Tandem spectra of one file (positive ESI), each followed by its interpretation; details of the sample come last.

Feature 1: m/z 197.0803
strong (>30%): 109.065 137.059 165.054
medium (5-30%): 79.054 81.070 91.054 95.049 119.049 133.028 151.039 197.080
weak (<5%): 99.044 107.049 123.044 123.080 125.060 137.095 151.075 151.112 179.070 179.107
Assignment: Level 3: related to the [M+H]+ ion of 1-(2-hydroxy-4,6-dimethoxyphenyl)-2-methoxyethan-1-one, COCC(=O)c1c(O)cc(OC)cc1OC, with -CH2O (-30.0106 Da). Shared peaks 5, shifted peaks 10. Ion C10H13O4+, neutral C10H12O4. The scaffold is a hypothesis. Retention 2.6 min.
Peaks:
- m/z 79.054 C6H7+
- m/z 81.070 C6H9+
- m/z 91.054 C7H7+
- m/z 95.049 C6H7O+
- m/z 107.049 C7H7O+
- m/z 109.065 C7H9O+
- m/z 123.044 C7H7O2+
- m/z 125.060 C7H9O2+
- m/z 133.028 C8H5O2+
- m/z 137.059 C8H9O2+
- m/z 151.039 C8H7O3+
- m/z 151.075 C9H11O2+
- m/z 165.054 C9H9O3+
- m/z 179.070 C10H11O3+
- m/z 197.080 precursor

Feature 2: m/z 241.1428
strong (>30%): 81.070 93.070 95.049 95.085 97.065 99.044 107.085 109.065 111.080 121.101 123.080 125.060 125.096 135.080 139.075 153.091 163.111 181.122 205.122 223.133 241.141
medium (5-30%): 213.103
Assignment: No confident match or formula. Retention 2.7 min.

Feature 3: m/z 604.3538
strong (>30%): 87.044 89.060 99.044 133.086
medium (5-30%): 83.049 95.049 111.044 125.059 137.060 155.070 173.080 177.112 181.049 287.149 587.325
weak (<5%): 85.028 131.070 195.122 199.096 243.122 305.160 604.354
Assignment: Likely formula C26H50O14 ([M+NH4]+, ion C26H54NO14+). Estimated probability 0.97. Retention 2.8 min.
Peaks:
- m/z 83.049 C5H7O+
- m/z 85.028 C4H5O2+
- m/z 87.044 C4H7O2+
- m/z 89.060 C4H9O2+
- m/z 95.049 C6H7O+
- m/z 99.044 C5H7O2+
- m/z 111.044 C6H7O2+
- m/z 125.059 C7H9O2+
- m/z 131.070 C6H11O3+
- m/z 133.086 C6H13O3+
- m/z 137.060 C8H9O2+
- m/z 155.070 C8H11O3+
- m/z 173.080 C8H13O4+
- m/z 177.112 C8H17O4+
- m/z 181.049 C9H9O4+
- m/z 199.096 C10H15O4+
- m/z 287.149 C14H23O6+
- m/z 305.160 C14H25O7+
- m/z 587.325 C26H51O14+
- m/z 604.354 precursor

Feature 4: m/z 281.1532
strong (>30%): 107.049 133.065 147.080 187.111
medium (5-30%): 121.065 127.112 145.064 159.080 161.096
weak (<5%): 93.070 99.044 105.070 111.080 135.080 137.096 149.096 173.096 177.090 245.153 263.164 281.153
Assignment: Ion formula C19H21O2+; adduct and structure open. Estimated probability 0.98. Retention 3.2 min.
Peaks:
- m/z 105.070 C8H9+
- m/z 107.049 C7H7O+
- m/z 111.080 C7H11O+
- m/z 121.065 C8H9O+
- m/z 127.112 C8H15O+
- m/z 133.065 C9H9O+
- m/z 145.064 C10H9O+
- m/z 147.080 C10H11O+
- m/z 159.080 C11H11O+
- m/z 161.096 C11H13O+
- m/z 173.096 C12H13O+
- m/z 177.090 C11H13O2+
- m/z 187.111 C13H15O+
- m/z 281.153 precursor

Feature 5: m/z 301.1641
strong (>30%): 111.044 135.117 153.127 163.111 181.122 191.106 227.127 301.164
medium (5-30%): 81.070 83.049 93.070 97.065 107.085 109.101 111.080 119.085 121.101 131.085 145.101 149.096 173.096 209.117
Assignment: Ion formula probably C15H25O6+. Estimated probability 0.88. Retention 3.2 min.
Peaks:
- m/z 81.070 C6H9+
- m/z 83.049 C5H7O+
- m/z 93.070 C7H9+
- m/z 97.065 C6H9O+
- m/z 107.085 C8H11+
- m/z 109.101 C8H13+
- m/z 111.044 C6H7O2+
- m/z 111.080 C7H11O+
- m/z 119.085 C9H11+
- m/z 121.101 C9H13+
- m/z 131.085 C10H11+
- m/z 135.117 C10H15+
- m/z 145.101 C11H13+
- m/z 149.096 C10H13O+
- m/z 153.127 C10H17O+
- m/z 163.111 C11H15O+
- m/z 173.096 C12H13O+
- m/z 181.122 C11H17O2+
- m/z 191.106 C12H15O2+
- m/z 209.117 C12H17O3+
- m/z 227.127 C12H19O4+
- m/z 301.164 precursor

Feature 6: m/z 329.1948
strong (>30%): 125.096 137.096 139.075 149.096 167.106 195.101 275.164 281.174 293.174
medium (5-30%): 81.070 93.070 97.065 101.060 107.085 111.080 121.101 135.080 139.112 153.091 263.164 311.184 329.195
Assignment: Ion formula C17H29O6+; adduct and structure open. Estimated probability 0.95. Retention 3.2 min.
Peaks:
- m/z 81.070 C6H9+
- m/z 93.070 C7H9+
- m/z 97.065 C6H9O+
- m/z 101.060 C5H9O2+
- m/z 107.085 C8H11+
- m/z 111.080 C7H11O+
- m/z 121.101 C9H13+
- m/z 137.096 C9H13O+
- m/z 139.075 C8H11O2+
- m/z 139.112 C9H15O+
- m/z 149.096 C10H13O+
- m/z 153.091 C9H13O2+
- m/z 167.106 C10H15O2+
- m/z 195.101 C11H15O3+
- m/z 263.164 C16H23O3+
- m/z 275.164 C17H23O3+
- m/z 281.174 C16H25O4+
- m/z 293.174 C17H25O4+
- m/z 311.184 C17H27O5+
- m/z 329.195 precursor

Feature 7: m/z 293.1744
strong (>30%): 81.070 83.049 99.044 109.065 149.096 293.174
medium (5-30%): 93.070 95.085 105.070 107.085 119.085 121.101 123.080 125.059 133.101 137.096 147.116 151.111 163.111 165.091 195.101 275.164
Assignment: Ion formula C17H25O4+; adduct and structure open. Estimated probability 0.98. Retention 3.3 min.
Peaks:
- m/z 81.070 C6H9+
- m/z 83.049 C5H7O+
- m/z 93.070 C7H9+
- m/z 95.085 C7H11+
- m/z 99.044 C5H7O2+
- m/z 105.070 C8H9+
- m/z 107.085 C8H11+
- m/z 109.065 C7H9O+
- m/z 119.085 C9H11+
- m/z 121.101 C9H13+
- m/z 125.059 C7H9O2+
- m/z 133.101 C10H13+
- m/z 137.096 C9H13O+
- m/z 147.116 C11H15+
- m/z 149.096 C10H13O+
- m/z 151.111 C10H15O+
- m/z 163.111 C11H15O+
- m/z 165.091 C10H13O2+
- m/z 195.101 C11H15O3+
- m/z 275.164 C17H23O3+
- m/z 293.174 precursor

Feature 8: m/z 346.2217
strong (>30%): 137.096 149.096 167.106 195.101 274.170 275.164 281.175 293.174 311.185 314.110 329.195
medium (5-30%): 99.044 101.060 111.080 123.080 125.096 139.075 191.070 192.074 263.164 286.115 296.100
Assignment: Likely formula C17H28O6 ([M+NH4]+, ion C17H32NO6+). Estimated probability 0.95. Retention 3.3 min.
Peaks:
- m/z 99.044 C5H7O2+
- m/z 101.060 C5H9O2+
- m/z 111.080 C7H11O+
- m/z 137.096 C9H13O+
- m/z 139.075 C8H11O2+
- m/z 149.096 C10H13O+
- m/z 167.106 C10H15O2+
- m/z 263.164 C16H23O3+
- m/z 275.164 C17H23O3+
- m/z 281.175 C16H25O4+
- m/z 293.174 C17H25O4+
- m/z 311.185 C17H27O5+
- m/z 329.195 C17H29O6+

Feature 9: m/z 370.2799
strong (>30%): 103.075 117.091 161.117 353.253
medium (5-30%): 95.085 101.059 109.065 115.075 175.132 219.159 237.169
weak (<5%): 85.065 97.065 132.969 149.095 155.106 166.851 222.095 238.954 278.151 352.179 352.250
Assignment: Likely formula C17H36O7 ([M+NH4]+, ion C17H40NO7+). Likely class: Organooxygen compounds. Estimated probability 0.96. Retention 3.4 min.
Possible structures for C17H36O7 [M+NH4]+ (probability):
- 0.07 CC(O)COC(C)COC(C)COC(C)COC(C)COCCO (in silico)
- 0.03 OCCCOCCCOCCCOCCCOCCOCCCO (in silico)
- 0.90 other
Peaks:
- m/z 95.085 C7H11+
- m/z 97.065 C6H9O+
- m/z 101.059 C5H9O2+
- m/z 103.075 C5H11O2+
- m/z 109.065 C7H9O+
- m/z 115.075 C6H11O2+
- m/z 117.091 C6H13O2+
- m/z 149.095 C10H13O+
- m/z 155.106 C9H15O2+
- m/z 161.117 C8H17O3+
- m/z 175.132 C9H19O3+
- m/z 237.169 C11H25O5+
- m/z 353.253 C17H37O7+

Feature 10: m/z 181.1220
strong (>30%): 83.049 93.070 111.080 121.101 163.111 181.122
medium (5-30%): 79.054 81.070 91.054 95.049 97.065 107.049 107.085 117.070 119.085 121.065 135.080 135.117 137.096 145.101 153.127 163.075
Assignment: Ion formula C11H17O2+; adduct and structure open. Estimated probability 1.00. Retention 3.4 min.
Peaks:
- m/z 79.054 C6H7+
- m/z 81.070 C6H9+
- m/z 83.049 C5H7O+
- m/z 91.054 C7H7+
- m/z 93.070 C7H9+
- m/z 95.049 C6H7O+
- m/z 97.065 C6H9O+
- m/z 107.049 C7H7O+
- m/z 107.085 C8H11+
- m/z 111.080 C7H11O+
- m/z 117.070 C9H9+
- m/z 119.085 C9H11+
- m/z 121.065 C8H9O+
- m/z 121.101 C9H13+
- m/z 135.117 C10H15+
- m/z 137.096 C9H13O+
- m/z 145.101 C11H13+
- m/z 153.127 C10H17O+
- m/z 163.111 C11H15O+
- m/z 181.122 precursor

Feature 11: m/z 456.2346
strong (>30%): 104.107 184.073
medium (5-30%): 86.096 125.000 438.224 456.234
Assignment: Likely formula C19H38NO9P ([M+H]+, ion C19H39NO9P+). Likely class: Glycerophospholipids. Estimated probability 0.91. Retention 3.4 min.
Possible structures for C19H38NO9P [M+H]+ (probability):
- 0.13 CCOC(=O)CCCCCCCC(=O)OCC(O)COP(=O)([O-])OCC[N+](C)(C)C (in silico)
- 0.87 other
Peaks:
- m/z 86.096 C5H12N+
- m/z 104.107 C5H14NO+
- m/z 125.000 C2H6O4P+
- m/z 184.073 C5H15NO4P+
- m/z 438.224 C19H37NO8P+
- m/z 456.234 precursor

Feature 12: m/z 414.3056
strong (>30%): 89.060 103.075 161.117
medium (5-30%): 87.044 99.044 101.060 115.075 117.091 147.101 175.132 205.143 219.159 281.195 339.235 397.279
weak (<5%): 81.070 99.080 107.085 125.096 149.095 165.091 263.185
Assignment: Likely formula C19H40O8 ([M+NH4]+, ion C19H44NO8+). Likely class: Organooxygen compounds. Estimated probability 0.91. Retention 3.4 min.
Peaks:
- m/z 87.044 C4H7O2+
- m/z 89.060 C4H9O2+
- m/z 99.044 C5H7O2+
- m/z 99.080 C6H11O+
- m/z 101.060 C5H9O2+
- m/z 103.075 C5H11O2+
- m/z 115.075 C6H11O2+
- m/z 117.091 C6H13O2+
- m/z 147.101 C7H15O3+
- m/z 161.117 C8H17O3+
- m/z 175.132 C9H19O3+
- m/z 205.143 C10H21O4+
- m/z 219.159 C11H23O4+
- m/z 281.195 C13H29O6+
- m/z 397.279 C19H41O8+

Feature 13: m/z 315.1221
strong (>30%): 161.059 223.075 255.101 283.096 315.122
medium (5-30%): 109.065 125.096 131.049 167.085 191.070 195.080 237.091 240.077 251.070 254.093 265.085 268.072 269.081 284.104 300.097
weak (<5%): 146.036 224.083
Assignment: Ion formula C18H19O5+; adduct and structure open. Estimated probability 1.00. Retention 3.5 min.
Peaks:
- m/z 109.065 C7H9O+
- m/z 131.049 C9H7O+
- m/z 161.059 C10H9O2+
- m/z 167.085 C13H11+
- m/z 191.070 C11H11O3+
- m/z 195.080 C14H11O+
- m/z 223.075 C15H11O2+
- m/z 237.091 C16H13O2+
- m/z 240.077 C15H12O3+•
- m/z 251.070 C16H11O3+
- m/z 255.101 C16H15O3+
- m/z 265.085 C17H13O3+
- m/z 269.081 C16H13O4+
- m/z 283.096 C17H15O4+
- m/z 284.104 C17H16O4+•
- m/z 315.122 precursor

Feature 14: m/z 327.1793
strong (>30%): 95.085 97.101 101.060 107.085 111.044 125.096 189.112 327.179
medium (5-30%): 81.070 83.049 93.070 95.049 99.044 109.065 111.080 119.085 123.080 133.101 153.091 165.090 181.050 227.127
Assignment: Ion formula C17H27O6+; adduct and structure open. Estimated probability 0.95. Retention 3.5 min.
Peaks:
- m/z 81.070 C6H9+
- m/z 83.049 C5H7O+
- m/z 93.070 C7H9+
- m/z 95.049 C6H7O+
- m/z 95.085 C7H11+
- m/z 97.101 C7H13+
- m/z 99.044 C5H7O2+
- m/z 101.060 C5H9O2+
- m/z 107.085 C8H11+
- m/z 109.065 C7H9O+
- m/z 111.044 C6H7O2+
- m/z 111.080 C7H11O+
- m/z 119.085 C9H11+
- m/z 133.101 C10H13+
- m/z 153.091 C9H13O2+
- m/z 165.090 C10H13O2+
- m/z 181.050 C9H9O4+
- m/z 189.112 C9H17O4+
- m/z 227.127 C12H19O4+
- m/z 327.179 precursor

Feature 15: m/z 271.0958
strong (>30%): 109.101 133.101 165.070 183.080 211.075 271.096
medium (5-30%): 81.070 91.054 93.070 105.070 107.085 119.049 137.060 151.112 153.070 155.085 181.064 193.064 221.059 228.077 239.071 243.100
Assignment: Ion formula C16H15O4+; adduct and structure open. Likely class: Stilbenes. Estimated probability 1.00. Retention 3.5 min.
Peaks:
- m/z 81.070 C6H9+
- m/z 91.054 C7H7+
- m/z 93.070 C7H9+
- m/z 105.070 C8H9+
- m/z 107.085 C8H11+
- m/z 119.049 C8H7O+
- m/z 137.060 C8H9O2+
- m/z 153.070 C12H9+
- m/z 155.085 C12H11+
- m/z 165.070 C13H9+
- m/z 181.064 C13H9O+
- m/z 183.080 C13H11O+
- m/z 193.064 C14H9O+
- m/z 211.075 C14H11O2+
- m/z 221.059 C15H9O2+
- m/z 228.077 C14H12O3+•
- m/z 239.071 C15H11O3+
- m/z 243.100 C15H15O3+
- m/z 271.096 precursor

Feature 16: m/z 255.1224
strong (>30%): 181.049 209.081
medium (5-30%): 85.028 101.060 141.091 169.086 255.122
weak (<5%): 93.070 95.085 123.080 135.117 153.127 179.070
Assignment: Likely formula C13H18O5 ([M+H]+, ion C13H19O5+). Likely class: Organooxygen compounds. Estimated probability 0.99. Retention 3.5 min.
Peaks:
- m/z 85.028 C4H5O2+
- m/z 95.085 C7H11+
- m/z 101.060 C5H9O2+
- m/z 141.091 C8H13O2+
- m/z 169.086 C9H13O3+
- m/z 181.049 C9H9O4+
- m/z 209.081 C11H13O4+
- m/z 255.122 precursor

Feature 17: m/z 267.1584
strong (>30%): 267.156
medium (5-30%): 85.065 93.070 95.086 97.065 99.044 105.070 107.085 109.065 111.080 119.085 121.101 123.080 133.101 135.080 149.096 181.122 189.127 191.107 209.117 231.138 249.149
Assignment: Unassigned. Retention 3.6 min.

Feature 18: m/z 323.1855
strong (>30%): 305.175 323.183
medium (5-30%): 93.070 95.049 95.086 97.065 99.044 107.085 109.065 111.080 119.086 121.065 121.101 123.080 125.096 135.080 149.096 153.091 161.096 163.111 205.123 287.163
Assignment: Ion formula C18H27O5+; adduct and structure open. Estimated probability 0.97. Retention 3.6 min.
Peaks:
- m/z 93.070 C7H9+
- m/z 95.049 C6H7O+
- m/z 95.086 C7H11+
- m/z 97.065 C6H9O+
- m/z 99.044 C5H7O2+
- m/z 107.085 C8H11+
- m/z 109.065 C7H9O+
- m/z 111.080 C7H11O+
- m/z 119.086 C9H11+
- m/z 121.065 C8H9O+
- m/z 121.101 C9H13+
- m/z 149.096 C10H13O+
- m/z 153.091 C9H13O2+
- m/z 161.096 C11H13O+
- m/z 163.111 C11H15O+
- m/z 205.123 C13H17O2+
- m/z 287.163 C18H23O3+
- m/z 305.175 C18H25O4+
- m/z 323.183 precursor

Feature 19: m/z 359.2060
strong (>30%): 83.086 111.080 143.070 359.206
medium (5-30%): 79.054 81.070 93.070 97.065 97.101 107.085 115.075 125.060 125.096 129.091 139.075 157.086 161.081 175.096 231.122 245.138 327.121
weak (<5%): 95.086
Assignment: Ion formula C18H31O7+; adduct and structure open. Estimated probability 0.94. Retention 3.7 min.
Peaks:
- m/z 79.054 C6H7+
- m/z 81.070 C6H9+
- m/z 83.086 C6H11+
- m/z 93.070 C7H9+
- m/z 95.086 C7H11+
- m/z 97.065 C6H9O+
- m/z 97.101 C7H13+
- m/z 107.085 C8H11+
- m/z 111.080 C7H11O+
- m/z 115.075 C6H11O2+
- m/z 125.060 C7H9O2+
- m/z 129.091 C7H13O2+
- m/z 139.075 C8H11O2+
- m/z 143.070 C7H11O3+
- m/z 157.086 C8H13O3+
- m/z 161.081 C7H13O4+
- m/z 175.096 C8H15O4+
- m/z 231.122 C11H19O5+
- m/z 245.138 C12H21O5+
- m/z 359.206 precursor

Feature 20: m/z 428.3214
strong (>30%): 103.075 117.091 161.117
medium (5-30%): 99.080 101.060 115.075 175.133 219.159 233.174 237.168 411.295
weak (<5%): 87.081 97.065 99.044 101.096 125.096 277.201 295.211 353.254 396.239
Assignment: Likely formula C20H42O8 ([M+NH4]+, ion C20H46NO8+). Likely class: Glycerolipids. Estimated probability 0.97. Retention 3.7 min.
Peaks:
- m/z 87.081 C5H11O+
- m/z 97.065 C6H9O+
- m/z 99.044 C5H7O2+
- m/z 99.080 C6H11O+
- m/z 101.060 C5H9O2+
- m/z 101.096 C6H13O+
- m/z 103.075 C5H11O2+
- m/z 115.075 C6H11O2+
- m/z 117.091 C6H13O2+
- m/z 161.117 C8H17O3+
- m/z 175.133 C9H19O3+
- m/z 219.159 C11H23O4+
- m/z 233.174 C12H25O4+
- m/z 237.168 C11H25O5+
- m/z 295.211 C14H31O6+
- m/z 353.254 C17H37O7+
- m/z 411.295 C20H43O8+

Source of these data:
Study organism: Homo sapiens
MS platform: Q Exactive
Study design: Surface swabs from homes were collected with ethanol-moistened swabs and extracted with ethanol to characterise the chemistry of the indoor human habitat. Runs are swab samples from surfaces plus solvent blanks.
Setting: house
Material: surface swab
Extract: ethanol
Project: Homechem LCMS data
